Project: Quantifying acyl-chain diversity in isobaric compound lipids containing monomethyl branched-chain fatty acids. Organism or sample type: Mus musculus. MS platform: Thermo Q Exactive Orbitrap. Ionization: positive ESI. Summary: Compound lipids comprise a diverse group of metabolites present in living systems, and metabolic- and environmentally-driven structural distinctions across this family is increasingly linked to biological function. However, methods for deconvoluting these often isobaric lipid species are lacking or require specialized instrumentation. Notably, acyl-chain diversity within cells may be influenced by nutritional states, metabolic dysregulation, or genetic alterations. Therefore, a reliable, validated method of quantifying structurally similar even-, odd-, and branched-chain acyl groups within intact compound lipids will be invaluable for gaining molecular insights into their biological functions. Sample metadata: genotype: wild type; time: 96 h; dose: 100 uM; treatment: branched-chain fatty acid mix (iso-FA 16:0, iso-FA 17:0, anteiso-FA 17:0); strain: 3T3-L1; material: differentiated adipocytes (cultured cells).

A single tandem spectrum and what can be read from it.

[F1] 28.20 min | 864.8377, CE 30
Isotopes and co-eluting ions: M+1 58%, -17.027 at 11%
mz:69.0699 int:36 "C5H9+"
mz:71.0854 int:100 "C5H11+"
mz:81.0697 int:40 "C6H9+"
mz:83.0853 int:36 "C6H11+"
mz:85.1009 int:97 "C6H13+"
mz:97.1012 int:25 "C7H13+"
mz:109.1007 int:28 "C8H13+"
mz:214.7832 int:25
mz:329.8813 int:28
mz:329.9179 int:27
mz:565.5120 int:41
mz:577.5172 int:82
mz:591.5345 int:75
mz:645.8410 int:25
Call: C55H110NO5+; most likely C55H106O5 as [M+NH4]+. No structure assigned. Likely class: Glycerolipids.
